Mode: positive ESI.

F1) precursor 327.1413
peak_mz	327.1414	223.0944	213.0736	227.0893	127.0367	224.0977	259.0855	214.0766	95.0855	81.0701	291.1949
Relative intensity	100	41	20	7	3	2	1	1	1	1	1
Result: C14H24NaO7+; most likely C14H24O7 as [M+Na]+. No structure assigned. tR 2.9 min.
Peaks: m/z 127.0367 C4H8NaO3+ | m/z 213.0736 C8H14NaO5+ | m/z 223.0944 C10H16NaO4+ | m/z 227.0893 C9H16NaO5+ | m/z 327.1414 precursor
Possible structures for C14H24O7 [M+Na]+ (probability): 23% CCOC(=O)CC(C)OC(=O)CC(C)OC(=O)CC(C)O | 3% 6-[4-(4-hydroxybutanoyloxy)butanoyloxy]hexanoic acid, O=C(O)CCCCCOC(=O)CCCOC(=O)CCCO | 74% other

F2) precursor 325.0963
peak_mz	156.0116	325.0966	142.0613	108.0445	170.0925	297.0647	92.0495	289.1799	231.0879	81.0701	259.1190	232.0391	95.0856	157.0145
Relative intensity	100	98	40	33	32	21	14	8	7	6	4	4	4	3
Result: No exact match. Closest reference: sulfacytine, CCn1ccc(NS(=O)(=O)c2ccc(N)cc2)nc1=O ([M+H]+ 295.0859), shifted by +30.0106 (+CH2O). 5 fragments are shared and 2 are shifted. That gives C13H16N4O4S ([M+H]+). The scaffold is a hypothesis. tR 2.9 min.
Peaks: m/z 92.0495 C6H6N+ | m/z 108.0445 C6H6NO+ | m/z 142.0613 C5H8N3O2+ | m/z 156.0116 C6H6NO2S+ | m/z 170.0925 C7H12N3O2+ | m/z 325.0966 precursor

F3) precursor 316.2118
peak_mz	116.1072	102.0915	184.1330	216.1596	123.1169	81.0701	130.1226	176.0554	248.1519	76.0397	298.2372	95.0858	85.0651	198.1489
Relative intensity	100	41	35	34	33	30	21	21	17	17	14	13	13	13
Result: The ion is C16H30NO5+. tR 2.8 min.
Peaks: m/z 76.0397 C2H6NO2+ | m/z 81.0701 C6H9+ | m/z 85.0651 C5H9O+ | m/z 95.0858 C7H11+ | m/z 102.0915 C5H12NO+ | m/z 116.1072 C6H14NO+ | m/z 123.1169 C9H15+ | m/z 130.1226 C7H16NO+ | m/z 176.0554 C6H10NO5+ | m/z 184.1330 C10H18NO2+ | m/z 198.1489 C11H20NO2+ | m/z 216.1596 C11H22NO3+

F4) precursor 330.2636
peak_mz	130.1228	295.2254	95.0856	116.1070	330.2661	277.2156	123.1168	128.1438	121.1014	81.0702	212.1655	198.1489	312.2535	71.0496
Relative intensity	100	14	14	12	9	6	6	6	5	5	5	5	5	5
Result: The ion is C18H36NO4+. tR 2.8 min.
Peaks: m/z 71.0496 C4H7O+ | m/z 81.0702 C6H9+ | m/z 95.0856 C7H11+ | m/z 116.1070 C6H14NO+ | m/z 121.1014 C9H13+ | m/z 123.1168 C9H15+ | m/z 128.1438 C8H18N+ | m/z 130.1228 C7H16NO+ | m/z 198.1489 C11H20NO2+ | m/z 212.1655 C12H22NO2+ | m/z 277.2156 C18H29O2+ (loss of 2 H2O + NH3) | m/z 295.2254 C18H31O3+ (loss of H2O + NH3) | m/z 312.2535 C18H34NO3+ (loss of H2O) | m/z 330.2661 precursor

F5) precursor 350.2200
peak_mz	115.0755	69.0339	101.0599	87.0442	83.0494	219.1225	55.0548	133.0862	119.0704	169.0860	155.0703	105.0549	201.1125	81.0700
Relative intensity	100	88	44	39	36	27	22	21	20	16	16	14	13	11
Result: C16H32NO7+; most likely C16H28O7 as [M+NH4]+. No structure assigned. tR 2.9 min.
Peaks: m/z 55.0548 C4H7+ | m/z 69.0339 C4H5O+ | m/z 81.0700 C6H9+ | m/z 83.0494 C5H7O+ | m/z 87.0442 C4H7O2+ | m/z 101.0599 C5H9O2+ | m/z 105.0549 C4H9O3+ | m/z 115.0755 C6H11O2+ | m/z 119.0704 C5H11O3+ | m/z 133.0862 C6H13O3+ | m/z 155.0703 C8H11O3+ | m/z 169.0860 C9H13O3+ | m/z 201.1125 C10H17O4+ | m/z 219.1225 C10H19O5+

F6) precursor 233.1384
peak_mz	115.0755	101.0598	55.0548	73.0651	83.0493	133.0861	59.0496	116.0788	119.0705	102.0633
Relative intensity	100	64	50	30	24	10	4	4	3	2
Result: Level 3: related to the [M+H]+ ion of Ethylene glycol diglycidyl ether, C(COCC1CO1)OCC1CO1, with +C3H6O (+58.0419 Da). (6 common, 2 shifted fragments) That gives C11H20O5 ([M+H]+). The formula is firmer than the structure. tR 2.8 min.
Peaks: m/z 55.0548 C4H7+ | m/z 59.0496 C3H7O+ | m/z 73.0651 C4H9O+ | m/z 83.0493 C5H7O+ | m/z 101.0598 C5H9O2+ | m/z 115.0755 C6H11O2+ | m/z 119.0705 C5H11O3+ | m/z 133.0861 C6H13O3+

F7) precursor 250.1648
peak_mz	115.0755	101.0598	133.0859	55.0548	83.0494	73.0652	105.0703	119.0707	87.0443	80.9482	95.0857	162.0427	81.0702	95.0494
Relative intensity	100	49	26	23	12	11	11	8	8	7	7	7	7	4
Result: C11H24NO5+; most likely C11H20O5 as [M+NH4]+. No structure assigned. tR 2.8 min.
Peaks: m/z 55.0548 C4H7+ | m/z 73.0652 C4H9O+ | m/z 81.0702 C6H9+ | m/z 83.0494 C5H7O+ | m/z 87.0443 C4H7O2+ | m/z 95.0857 C7H11+ | m/z 101.0598 C5H9O2+ | m/z 105.0703 C8H9+ | m/z 115.0755 C6H11O2+ | m/z 119.0707 C5H11O3+ | m/z 133.0859 C6H13O3+

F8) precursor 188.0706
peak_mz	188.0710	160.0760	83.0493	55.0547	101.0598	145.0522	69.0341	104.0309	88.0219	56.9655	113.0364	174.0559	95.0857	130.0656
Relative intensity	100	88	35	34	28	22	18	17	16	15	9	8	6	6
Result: The ion is C11H10NO2+. tR 2.8 min.
Peaks: m/z 69.0341 C4H5O+ | m/z 83.0493 C5H7O+ | m/z 130.0656 C9H8N+ (loss of C2H2O2) | m/z 145.0522 C9H7NO+• | m/z 160.0760 C10H10NO+ (loss of CO) | m/z 174.0559 C10H8NO2+ (loss of CH2) | m/z 188.0710 precursor

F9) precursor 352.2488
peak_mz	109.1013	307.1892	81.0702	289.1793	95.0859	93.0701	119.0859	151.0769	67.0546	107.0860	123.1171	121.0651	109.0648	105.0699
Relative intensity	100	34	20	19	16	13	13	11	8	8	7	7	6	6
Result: C20H34NO4+; most likely C20H30O4 as [M+NH4]+. No structure assigned. tR 2.9 min.
Peaks: m/z 67.0546 C5H7+ | m/z 81.0702 C6H9+ | m/z 93.0701 C7H9+ | m/z 95.0859 C7H11+ | m/z 105.0699 C8H9+ | m/z 107.0860 C8H11+ | m/z 109.0648 C7H9O+ | m/z 109.1013 C8H13+ | m/z 119.0859 C9H11+ | m/z 121.0651 C8H9O+ | m/z 123.1171 C9H15+ | m/z 289.1793 C18H25O3+ (loss of C2H9NO) | m/z 307.1892 C18H27O4+ (loss of C2H7N)

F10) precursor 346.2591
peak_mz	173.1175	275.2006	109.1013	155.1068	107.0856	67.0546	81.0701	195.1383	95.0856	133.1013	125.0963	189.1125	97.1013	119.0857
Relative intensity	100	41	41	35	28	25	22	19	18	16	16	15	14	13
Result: C18H36NO5+; most likely C18H32O5 as [M+NH4]+. No structure assigned. Class: Fatty Acyls. tR 2.9 min.
Peaks: m/z 67.0546 C5H7+ | m/z 81.0701 C6H9+ | m/z 95.0856 C7H11+ | m/z 97.1013 C7H13+ | m/z 107.0856 C8H11+ | m/z 109.1013 C8H13+ | m/z 119.0857 C9H11+ | m/z 125.0963 C8H13O+ | m/z 133.1013 C10H13+ | m/z 155.1068 C9H15O2+ | m/z 173.1175 C9H17O3+ | m/z 189.1125 C9H17O4+ | m/z 275.2006 C18H27O2+ (loss of H9NO3)

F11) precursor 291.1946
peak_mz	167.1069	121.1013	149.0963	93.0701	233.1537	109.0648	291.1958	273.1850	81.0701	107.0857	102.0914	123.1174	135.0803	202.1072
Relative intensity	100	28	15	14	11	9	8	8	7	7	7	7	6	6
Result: The ion is C18H27O3+. tR 2.9 min.
Peaks: m/z 81.0701 C6H9+ | m/z 93.0701 C7H9+ | m/z 107.0857 C8H11+ | m/z 109.0648 C7H9O+ | m/z 121.1013 C9H13+ | m/z 123.1174 C9H15+ | m/z 135.0803 C9H11O+ | m/z 149.0963 C10H13O+ | m/z 167.1069 C10H15O2+ | m/z 233.1537 C15H21O2+ (loss of C3H6O) | m/z 273.1850 C18H25O2+ (loss of H2O) | m/z 291.1958 precursor

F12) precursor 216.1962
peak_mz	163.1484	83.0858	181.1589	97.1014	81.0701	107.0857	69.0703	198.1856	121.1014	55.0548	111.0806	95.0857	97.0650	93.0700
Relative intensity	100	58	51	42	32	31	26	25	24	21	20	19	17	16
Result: The ion is C12H26NO2+. tR 2.8 min.
Peaks: m/z 55.0548 C4H7+ | m/z 69.0703 C5H9+ | m/z 81.0701 C6H9+ | m/z 83.0858 C6H11+ | m/z 93.0700 C7H9+ | m/z 95.0857 C7H11+ | m/z 97.0650 C6H9O+ | m/z 97.1014 C7H13+ | m/z 107.0857 C8H11+ | m/z 111.0806 C7H11O+ | m/z 121.1014 C9H13+ (loss of C3H13NO2) | m/z 163.1484 C12H19+ (loss of 2 H2O + NH3) | m/z 181.1589 C12H21O+ (loss of H2O + NH3) | m/z 198.1856 C12H24NO+ (loss of H2O)

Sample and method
Source given for the study: environmental samples
Mass spectrometer: Q Exactive
Preparation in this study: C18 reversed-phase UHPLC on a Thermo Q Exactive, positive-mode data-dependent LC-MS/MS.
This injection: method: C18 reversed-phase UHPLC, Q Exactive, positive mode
Title: EMP 500 Metabolomics
MassIVE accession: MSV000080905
